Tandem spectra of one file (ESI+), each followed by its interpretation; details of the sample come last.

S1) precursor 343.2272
strong (>30%): 93.0705 [C7H9+] 95.0498 [C6H7O+] 95.0862 [C7H11+] 105.0705 [C8H9+] 107.0861 [C8H11+] 145.1014 [C11H13+ (C11H18O3 lost)] 151.0757 [C9H11O2+ (C13H20O lost)] 163.1120 [C11H15O+ (C11H16O2 lost)] 343.2273 [C22H31O3+ precursor]
medium (5-30%): 91.0549 [C7H7+]
Identity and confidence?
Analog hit: Tibolone | C#CC1(O)CCC2C3C(C)CC4=C(CCC(=O)C4)C3CCC21C | [M+H]+ | delta +30.0106 | +CH2O. Likely C22H30O3, observed as [M+H]+. The link is tentative. Collision energy 27.5.

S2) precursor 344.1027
strong (>30%): 147.0442 [C9H7O2+ (C3H11N5O3S lost)] 182.0498 [C6H8N5S+ (C6H10O5 lost)]
medium (5-30%): 85.0291 [C4H5O2+] 119.0496 [C8H7O+] 134.0463 [C5H4N5+] 165.0549 [C9H9O3+ (C3H9N5O2S lost)] 344.1025 [C12H18N5O5S+ precursor]
weak (<5%): 69.0343
Annotation?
C12H18N5O5S+; most likely C12H17N5O5S as [M+H]+. No structure assigned. Likely class: Purine nucleosides. (p = 0.94). Collision energy 27.5.
Possible structures for C12H17N5O5S [M+H]+ (probability): CSc1nc(N)c2ncn(C3OC(CO)C(O)C(O)C3O)c2n1 (in silico), p=0.09; CSc1nc(N)c2ncn(C3OC(C(O)CO)C(O)C3O)c2n1 (in silico), p=0.07; CSc1nc(N)nc2c1ncn2C1OC(CO)C(O)C(O)C1O (in silico), p=0.04; none of these, p=0.80

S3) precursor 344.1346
strong (>30%): 147.0443 [C9H7O2+ (C6H15NO6 lost)] 165.0550 [C9H9O3+ (C6H13NO5 lost)]
medium (5-30%): 85.0292 [C4H5O2+] 119.0497 [C8H7O+]
weak (<5%): 69.0343 [C4H5O+] 91.0549 [C7H7+] 97.0290 127.0393 145.0498 [C6H9O4+ (C9H13NO4 lost)]
What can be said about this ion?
C15H22NO8+; most likely C15H18O8 as [M+NH4]+. No structure assigned. Likely class: Organooxygen compounds. (p = 1.00). Collision energy 27.5.
Possible structures for C15H18O8 [M+NH4]+ (probability): O=C(O)C=Cc1ccc(OC2OC(CO)C(O)C(O)C2O)cc1, p=0.30; Coumaroyl Hexoside, O=C(C=Cc1ccc(O)cc1)OC1OC(CO)C(O)C(O)C1O, p=0.08; O=C(O)C=Cc1ccccc1OC1OC(CO)C(O)C(O)C1O, p=0.05; none of these, p=0.57

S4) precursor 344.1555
strong (>30%): 69.0344 [C4H5O+] 85.0292 [C4H5O2+] 87.0448 [C4H7O2+] 97.0290 [C5H5O2+] 115.0394 [C5H7O3+] 133.0498 [C5H9O4+] 145.0497 [C6H9O4+ (C6H17NO6 lost)]
medium (5-30%): 57.0344 [C3H5O+] 61.0294 [C2H5O2+] 163.0600 [C6H11O5+ (C6H15NO5 lost)]
Identity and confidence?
C12H26NO10+; most likely C12H22O10 as [M+NH4]+. No structure assigned. Likely class: Organooxygen compounds. (p = 0.93). Collision energy 27.5.

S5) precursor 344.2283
strong (>30%): 89.0604 [C4H9O2+ (*CCOCCO)] 133.0861 [C6H13O3+ (*CCOCCOCCO)] 327.2016 [C14H31O8+ (NH3 lost)]
medium (5-30%): 136.0757 177.1124 [C8H17O4+ (*CCOCCOCCOCCO)]
weak (<5%): 182.0819 221.1385
Which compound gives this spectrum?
heptaethylene glycol, OCCOCCOCCOCCOCCOCCOCCO; C14H30O8, [M+NH4]+. No standard was run. Likely class: Organooxygen compounds. (p = 0.95). Collision energy 27.5.
Possible structures for C14H30O8 [M+NH4]+ (probability): heptaethylene glycol, OCCOCCOCCOCCOCCOCCOCCO, p=0.95; none of these, p=0.05

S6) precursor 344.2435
strong (>30%): 97.0654 [C6H9O+] 315.0499
medium (5-30%): 67.0551 [C5H7+] 69.0708 [C5H9+] 79.0550 [C6H7+] 81.0706 [C6H9+] 93.0705 [C7H9+] 95.0499 [C6H7O+] 115.0757 [C6H11O2+] 297.0396
Best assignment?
C18H34NO5+; most likely C18H30O5 as [M+NH4]+. No structure assigned. (p = 0.96). Collision energy 27.5.

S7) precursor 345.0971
strong (>30%): 315.0500 [C16H11O7+ (C2H6 lost)] 345.0971 [C18H17O7+ precursor]
medium (5-30%): 255.0286 287.0552 [C15H11O6+ (C3H6O lost)] 297.0395 [C16H9O6+ (C2H8O lost)] 330.0733 [C17H14O7+•]
weak (<5%): 178.0626 259.0603 [C14H11O5+ (C4H6O2 lost)] 269.0448 [C15H9O5+ (C3H8O2 lost)] 272.0317
What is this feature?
C18H17O7+; most likely C18H16O7 as [M+H]+. No structure assigned. (p = 0.96). Collision energy 27.5.
Possible structures for C18H16O7 [M+H]+ (probability): Xanthomicrol, COc1c(OC)c(O)c2c(=O)cc(-c3ccc(O)cc3)oc2c1OC, p=0.30; Tenaxin I, COc1c(OC)c(O)c2c(=O)cc(-c3ccccc3O)oc2c1OC, p=0.18; none of these, p=0.52

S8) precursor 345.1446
strong (>30%): 140.0708 [C7H10NO2+] 172.0395 [C10H6NO2+ (C8H15NO3 lost)] 204.0658 [C11H10NO3+ (C7H11NO2 lost)]
medium (5-30%): 94.0658 [C6H8N+] 116.0499 [C8H6N+] 122.0604 [C7H8NO+] 137.0599 [C8H9O2+] 144.0446 [C9H6NO+] 146.0602 [C9H8NO+ (C9H13NO4 lost)] 206.0815 [C11H12NO3+ (C7H9NO2 lost)]
What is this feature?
Ion C18H21N2O5+; neutral C18H20N2O5, RDBE 10; structure open. Collision energy 27.5.

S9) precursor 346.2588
strong (>30%): 67.0551 [C5H7+] 81.0707 [C6H9+] 93.0705 [C7H9+] 107.0861 [C8H11+] 109.1016 [C8H13+] 155.1069 [C9H15O2+ (C9H21NO3 lost)] 173.1175 [C9H17O3+ (C9H19NO2 lost)] 195.1384 275.2012 [C18H27O2+ (H9NO3 lost)] 316.0537
Identity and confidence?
C18H36NO5+; most likely C18H32O5 as [M+NH4]+. No structure assigned. Likely class: Fatty Acyls. (p = 0.96). Collision energy 27.5.

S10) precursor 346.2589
strong (>30%): 67.0551 [C5H7+] 81.0706 [C6H9+] 107.0861 [C8H11+] 109.1016 [C8H13+] 155.1069 [C9H15O2+ (C9H21NO3 lost)] 173.1175 [C9H17O3+ (C9H19NO2 lost)] 275.2009 [C18H27O2+ (H9NO3 lost)] 316.0532
medium (5-30%): 93.0705 [C7H9+] 195.1380
What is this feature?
C18H36NO5+; most likely C18H32O5 as [M+NH4]+. No structure assigned. Likely class: Fatty Acyls. (p = 0.96). Collision energy 27.5.

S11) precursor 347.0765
strong (>30%): 317.0291 [C15H9O8+ (C2H6 lost)] 347.0757 [C17H15O8+ precursor]
medium (5-30%): 154.9976 289.0345 [C14H9O7+ (C3H6O lost)] 314.0423 [C16H10O7+•] 332.0528 [C16H12O8+•]
Annotation?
C17H14O8, [M+H]+: 2-(3,4-dihydroxyphenyl)-5,7-dihydroxy-6,8-dimethoxychromen-4-one or an isomer (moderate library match). o1c(-c2ccc(O)c(O)c2)cc(=O)c2c(O)c(OC)c(O)c(OC)c12. Compound class: Phenylpropanoids and polyketides > Flavonoids. Collision energy 27.5.

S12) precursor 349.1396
strong (>30%): 331.1290 [C17H19N2O5+ (H2O lost)] 349.1396 [C17H21N2O6+ precursor]
medium (5-30%): 140.0707 [C7H10NO2+] 217.0975 [C12H13N2O2+ (C5H8O4 lost)] 239.1181 [C15H15N2O+ (C2H6O5 lost)] 267.1130 [C16H15N2O2+ (CH6O4 lost)] 285.1233 [C16H17N2O3+ (CH2O2 + H2O lost)] 289.1183 [C15H17N2O4+ (C2H4O2 lost)] 295.1081 [C17H15N2O3+ (3 H2O lost)] 313.1182 [C17H17N2O4+ (2 H2O lost)]
Which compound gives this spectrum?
C17H21N2O6+; most likely C17H20N2O6 as [M+H]+. No structure assigned. (p = 0.80). Collision energy 27.5.

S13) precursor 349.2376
strong (>30%): 55.0552 [C4H7+] 67.0551 [C5H7+] 79.0550 [C6H7+] 81.0706 [C6H9+] 91.0549 [C7H7+] 93.0705 [C7H9+] 105.0704 [C8H9+] 107.0861 [C8H11+] 275.2009 [C18H27O2+ (C3H6O2 lost)] 349.2372 [C21H33O4+ precursor]
What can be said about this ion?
Ion formula C21H33O4+; adduct and structure open. (p = 1.00). Collision energy 27.5.
Possible structures for C21H34O5 [M+H-H2O]+ (probability): CCC=CCC1C(=O)C=CC1CCCCCCCC(=O)OCC(O)CO, p=0.38; none of these, p=0.62

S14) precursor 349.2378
strong (>30%): 67.0552 [C5H7+] 79.0551 [C6H7+] 81.0706 [C6H9+] 91.0549 [C7H7+] 93.0706 [C7H9+] 105.0704 [C8H9+] 107.0862 [C8H11+] 275.2011 [C18H27O2+ (C3H6O2 lost)] 349.2379 [C21H33O4+ precursor]
medium (5-30%): 95.0862 [C7H11+]
What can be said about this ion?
Ion formula C21H33O4+; adduct and structure open. (p = 1.00). Collision energy 27.5.
Possible structures for C21H34O5 [M+H-H2O]+ (probability): CCC=CCC1C(=O)C=CC1CCCCCCCC(=O)OCC(O)CO, p=0.38; none of these, p=0.62

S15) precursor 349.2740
strong (>30%): 123.0808 [C8H11O+] 349.2741 [C22H37O3+ precursor]
medium (5-30%): 69.0708 [C5H9+] 81.0706 [C6H9+] 109.0653 [C7H9O+] 179.1434 [C12H19O+ (C10H18O2 lost)] 293.2114
weak (<5%): 55.0552 [C4H7+] 95.0862 [C7H11+] 107.0861 [C8H11+]
Best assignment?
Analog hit: FA 18:3 ethyl ester | [M+H]+ | delta +42.0106 | +C2H2O. That gives C22H36O3 ([M+H]+). The scaffold is a hypothesis. Collision energy 27.5.

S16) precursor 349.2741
strong (>30%): 179.1433 [C12H19O+ (C10H18O2 lost)] 349.2741 [C22H37O3+ precursor]
medium (5-30%): 109.0653 [C7H9O+] 123.0808 [C8H11O+]
weak (<5%): 57.0708 [C4H9+] 81.0706 [C6H9+] 95.0862 [C7H11+] 135.0803
Annotation?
Ion formula C22H37O3+; adduct and structure open. Likely class: Fatty Acyls. (p = 1.00). Collision energy 27.5.

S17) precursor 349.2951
strong (>30%): 57.0708 [C4H9+] 71.0864 [C5H11+] 85.1019 [C6H13+]
medium (5-30%): 59.0501 [C3H7O+] 89.0604 99.1174 [C7H15+] 123.0808 [C8H11O+] 133.0861 151.0967 [C6H15O4+ (C13H26O lost)] 179.1433 [C12H19O+ (C7H22O4 lost)]
Identity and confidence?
C19H41O5+; most likely C19H40O5 as [M+H]+. No structure assigned. (p = 1.00). Collision energy 27.5.
Possible structures for C19H40O5 [M+H]+ (probability): 2-[2-[2-(2-undecoxyethoxy)ethoxy]ethoxy]ethanol, CCCCCCCCCCCOCCOCCOCCOCCO, p=0.06; CCCCCCCCCCOCC(C)OCCOCCOCCO (in silico), p=0.04; none of these, p=0.90

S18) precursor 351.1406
strong (>30%): 84.0815 [C5H10N+] 351.1410 [C14H27N2O4S2+ precursor]
medium (5-30%): 101.0425 [C5H9S+] 130.0866 [C6H12NO2+] 177.0405 [C7H13OS2+ (C7H14N2O3 lost)] 205.0352 [C8H13O2S2+ (C6H14N2O2 lost)] 288.1088 [C13H22NO2S2+ (CH5NO2 lost)] 319.1288
weak (<5%): 270.0984 287.0912
What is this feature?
C14H27N2O4S2+; most likely C14H26N2O4S2 as [M+H]+. No structure assigned. (p = 0.91). Collision energy 27.5.

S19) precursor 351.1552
strong (>30%): 351.1552 [C17H23N2O6+ precursor]
medium (5-30%): 177.0547 [C10H9O3+ (C7H14N2O3 lost)] 213.1022 [C13H13N2O+ (C4H10O5 lost)] 215.1182 [C13H15N2O+ (C4H8O5 lost)] 219.1130 [C12H15N2O2+ (C5H8O4 lost)] 242.1054 [C14H14N2O2+•] 297.1234 [C17H17N2O3+ (3 H2O lost)] 315.1333 [C17H19N2O4+ (2 H2O lost)] 333.1075 333.1447 [C17H21N2O5+ (H2O lost)]
What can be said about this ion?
C17H23N2O6+; most likely C17H22N2O6 as [M+H]+. No structure assigned. (p = 0.79). Collision energy 27.5.

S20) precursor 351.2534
strong (>30%): 67.0552 [C5H7+] 71.0864 [C5H11+] 79.0551 [C6H7+] 81.0707 [C6H9+] 93.0706 [C7H9+] 95.0862 [C7H11+] 135.1172 [C10H15+] 179.1434 [C12H19O+ (C9H16O3 lost)] 277.2166 [C18H29O2+ (C3H6O2 lost)] 351.2538 [C21H35O4+ precursor]
What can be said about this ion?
Ion formula C21H35O4+; adduct and structure open. (p = 1.00). Collision energy 27.5.

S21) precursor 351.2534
strong (>30%): 67.0551 [C5H7+] 79.0550 [C6H7+] 81.0706 [C6H9+] 91.0549 [C7H7+] 93.0705 [C7H9+] 95.0861 [C7H11+] 105.0704 [C8H9+] 107.0860 [C8H11+] 259.2059 [C18H27O+ (C3H8O3 lost)] 351.2528 [C21H35O4+ precursor]
What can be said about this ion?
Ion formula C21H35O4+; adduct and structure open. (p = 1.00). Collision energy 27.5.

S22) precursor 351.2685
strong (>30%): 69.0708 [C5H9+] 81.0707 [C6H9+] 93.0706 [C7H9+] 95.0862 [C7H11+] 105.0704 [C8H9+] 109.1015 [C8H13+] 119.0859 [C9H11+] 121.1014 [C9H13+] 133.1015 [C10H13+] 145.1015 [C11H13+]
What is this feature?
Ion formula C25H35O+; adduct and structure open. Likely class: Prenol lipids. (p = 1.00). Collision energy 27.5.

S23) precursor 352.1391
strong (>30%): 173.0598 [C11H9O2+ (C6H13NO5 lost)] 187.0755 [C12H11O2+ (C5H11NO5 lost)] 188.0833 [C12H12O2+•] 211.0755 [C14H11O2+ (C3H11NO5 lost)] 213.0910 [C14H13O2+ (C3H9NO5 lost)] 225.0912 [C15H13O2+ (C2H9NO5 lost)] 253.0856 [C16H13O3+ (CH9NO4 lost)] 257.0810 [C15H13O4+ (C2H9NO3 lost)] 271.0965 [C16H15O4+ (CH7NO3 lost)] 299.0914 [C17H15O5+ (2 H2O + NH3 lost)]
Annotation?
C17H22NO7+; most likely C17H18O7 as [M+NH4]+. No structure assigned. (p = 0.97). Collision energy 27.5.

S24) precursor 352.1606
strong (>30%): 90.0556 [C3H8NO2+] 220.1181 [C9H18NO5+ (C5H8O4 lost)]
medium (5-30%): 69.0344 [C4H5O+] 85.0291 [C4H5O2+] 98.0243 [C4H4NO2+] 116.0347 [C4H6NO3+] 124.0759 [C7H10NO+] 184.0971 [C9H14NO3+ (C5H12O6 lost)] 185.0298 [C4H9O8+ (C10H17NO lost)] 202.1075 [C9H16NO4+ (C5H10O5 lost)]
Best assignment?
C14H26NO9+; most likely C14H25NO9 as [M+H]+. No structure assigned. Likely class: Organooxygen compounds. (p = 0.97). Collision energy 27.5.

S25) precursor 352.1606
strong (>30%): 141.0549 [C7H9O3+]
medium (5-30%): 67.0552 [C5H7+] 95.0498 [C6H7O+] 155.0707 [C8H11O3+ (C6H15NO6 lost)] 173.0813 [C8H13O4+ (C6H13NO5 lost)]
weak (<5%): 85.0292 113.0602
Identity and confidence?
C14H26NO9+; most likely C14H22O9 as [M+NH4]+. No structure assigned. (p = 0.98). Collision energy 27.5.

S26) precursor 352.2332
strong (>30%): 155.1432 [C10H19O+ (C6H15NO6 lost)] 173.1539 [C10H21O2+ (C6H13NO5 lost)]
medium (5-30%): 57.0708 [C4H9+] 69.0707 [C5H9+] 85.0292 [C4H5O2+] 97.0654 [C6H9O+] 137.1328 [C10H17+] 273.0760 289.1085
weak (<5%): 231.0287
What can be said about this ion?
C16H34NO7+; most likely C16H30O7 as [M+NH4]+. No structure assigned. (p = 0.96). Collision energy 27.5.

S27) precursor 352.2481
strong (>30%): 67.0551 [C5H7+] 275.2009 [C18H27O2+ (C2H7NO2 lost)] 292.2274 [C18H30NO2+ (C2H4O2 lost)] 352.2491 [C20H34NO4+ precursor]
medium (5-30%): 69.0707 [C5H9+] 80.0503 [C5H6N+] 81.0707 [C6H9+] 105.0704 [C8H9+] 107.0862 [C8H11+] 222.1491 [C13H20NO2+ (C7H14O2 lost)]
What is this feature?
Ion formula C20H34NO4+; adduct and structure open. (p = 0.99). Collision energy 27.5.

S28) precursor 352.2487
strong (>30%): 275.2010 [C18H27O2+ (C2H7NO2 lost)] 292.2275 [C18H30NO2+ (C2H4O2 lost)] 352.2498 [C20H34NO4+ precursor]
medium (5-30%): 67.0552 [C5H7+] 69.0708 [C5H9+] 79.0551 [C6H7+] 80.0503 [C5H6N+] 81.0707 [C6H9+] 105.0705 [C8H9+] 222.1493 [C13H20NO2+ (C7H14O2 lost)]
Which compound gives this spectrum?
Ion formula C20H34NO4+; adduct and structure open. (p = 0.99). Collision energy 27.5.

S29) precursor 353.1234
strong (>30%): 97.0654 [C6H9O+] 289.1074 [C16H17O5+ (CH2O2 + H2O lost)]
medium (5-30%): 123.0445 [C7H7O2+] 177.0550 [C10H9O3+ (C7H12O5 lost)] 203.0338 [C11H7O4+ (C6H14O4 lost)] 219.1018 [C13H15O3+ (C4H6O5 lost)] 231.0292 245.0813 [C14H13O4+ (C3H8O4 lost)] 317.1023 [C17H17O6+ (2 H2O lost)] 335.1128 [C17H19O7+ (H2O lost)]
Best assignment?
Ion formula C17H21O8+; adduct and structure open. (p = 1.00). Collision energy 27.5.

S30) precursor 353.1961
strong (>30%): 69.0343 [C4H5O+] 81.0706 [C6H9+] 93.0706 [C7H9+] 95.0862 [C7H11+] 107.0861 [C8H11+] 109.1016 [C8H13+] 121.1015 [C9H13+] 123.1172 [C9H15+] 149.1327 [C11H17+] 353.1963 [C19H29O6+ precursor]
What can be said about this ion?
Ion formula C19H29O6+; adduct and structure open. (p = 1.00). Collision energy 27.5.

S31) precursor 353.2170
strong (>30%): 95.0861 [C7H11+] 113.0965 [C7H13O+] 173.1538 [C10H21O2+ (C6H12O6 lost)] 191.1642 [C10H23O3+ (C6H10O5 lost)]
medium (5-30%): 69.0707 [C5H9+] 71.0499 [C4H7O+] 97.1017 [C7H13+] 99.0811 [C6H11O+] 137.1326 [C10H17+] 155.1431 [C10H19O+ (C6H14O7 lost)]
Best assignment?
C16H33O8+; most likely C16H32O8 as [M+H]+. No structure assigned. Likely class: Fatty Acyls. (p = 0.98). Collision energy 27.5.

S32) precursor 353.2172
strong (>30%): 95.0862 [C7H11+] 113.0966 [C7H13O+] 173.1540 [C10H21O2+ (C6H12O6 lost)] 191.1644 [C10H23O3+ (C6H10O5 lost)]
medium (5-30%): 69.0708 [C5H9+] 81.0706 [C6H9+] 97.1018 [C7H13+] 99.0810 [C6H11O+] 137.1327 [C10H17+] 155.1431 [C10H19O+ (C6H14O7 lost)]
What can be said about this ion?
C16H33O8+; most likely C16H32O8 as [M+H]+. No structure assigned. Likely class: Fatty Acyls. (p = 0.98). Collision energy 27.5.

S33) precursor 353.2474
strong (>30%): 81.0706 [C6H9+] 93.0705 [C7H9+] 95.0498 [C6H7O+] 105.0704 [C8H9+] 119.0859 [C9H11+] 133.1015 [C10H13+] 135.0805 [C9H11O+] 157.1015 [C12H13+ (C12H20O2 lost)] 161.0963 [C11H13O+ (C13H20O lost)] 353.2489 [C24H33O2+ precursor]
Annotation?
Ion formula C24H33O2+; adduct and structure open. (p = 1.00). Collision energy 27.5.

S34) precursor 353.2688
strong (>30%): 81.0706 [C6H9+] 165.1275 [C11H17O+ (C10H20O3 lost)] 317.2476 [C21H33O2+ (2 H2O lost)] 335.2582 [C21H35O3+ (H2O lost)]
medium (5-30%): 67.0551 [C5H7+] 69.0708 [C5H9+] 71.0863 93.0706 [C7H9+] 95.0860 [C7H11+] 109.0652 [C7H9O+]
What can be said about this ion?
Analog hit: FA 18:2;O3 | [M+H-H2O]+ | delta +42.0470 | +C3H6. That gives C21H37O4+. The scaffold is a hypothesis. Collision energy 27.5.

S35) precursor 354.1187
strong (>30%): 119.0496 [C8H7O+] 147.0442 [C9H7O2+] 174.0553 [C10H8NO2+ (C6H12O6 lost)] 175.0392 [C10H7O3+ (C6H13NO5 lost)] 207.0654 [C11H11O4+ (C5H9NO4 lost)] 354.1181 [C16H20NO8+ precursor]
medium (5-30%): 91.0549 [C7H7+] 115.0758 [C6H11O2+] 163.0392 [C9H7O3+ (C7H13NO5 lost)] 192.0641
Identity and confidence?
C16H20NO8+; most likely C16H19NO8 as [M+H]+. No structure assigned. (p = 0.93). Collision energy 27.5.
Possible structures for C16H19NO8 [M+H]+ (probability): COc1cc(C=CC(=O)NC(CCC(=O)O)C(=O)O)cc(OC)c1O (in silico), p=0.18; none of these, p=0.82

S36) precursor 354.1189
strong (>30%): 354.1189 [C16H20NO8+ precursor]
medium (5-30%): 173.0601 [C11H9O2+ (C5H11NO6 lost)] 177.0550 [C10H9O3+ (C6H11NO5 lost)] 189.0549 [C11H9O3+ (C5H11NO5 lost)] 191.0706 [C11H11O3+ (C5H9NO5 lost)] 201.0550 [C12H9O3+ (C4H11NO5 lost)] 208.0972 [C11H14NO3+ (C5H6O5 lost)] 213.0549 [C13H9O3+ (C3H11NO5 lost)] 259.0604 [C14H11O5+ (C2H9NO3 lost)] 273.0755 [C15H13O5+ (CH7NO3 lost)]
Identity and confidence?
Ion formula C16H20NO8+; adduct and structure open. (p = 1.00). Collision energy 27.5.

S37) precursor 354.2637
strong (>30%): 67.0552 [C5H7+] 68.0583 69.9079 79.0550 [C6H7+] 81.0706 [C6H9+] 93.0704 [C7H9+] 95.0863 [C7H11+] 244.2145 262.2244
medium (5-30%): 96.0894
Best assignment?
Ion formula C20H36NO4+; adduct and structure open. (p = 1.00). Collision energy 27.5.

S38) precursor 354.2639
strong (>30%): 154.1227 [C9H16NO+] 172.1333 [C9H18NO2+ (C11H18O2 lost)] 196.1336 [C11H18NO2+ (C9H18O2 lost)] 354.2644 [C20H36NO4+ precursor]
medium (5-30%): 56.0504 [C3H6N+] 67.0552 [C5H7+] 81.0707 [C6H9+] 109.1017 [C8H13+] 277.2155 294.2429 [C18H32NO2+ (C2H4O2 lost)]
Annotation?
Ion formula C20H36NO4+; adduct and structure open. (p = 0.98). Collision energy 27.5.
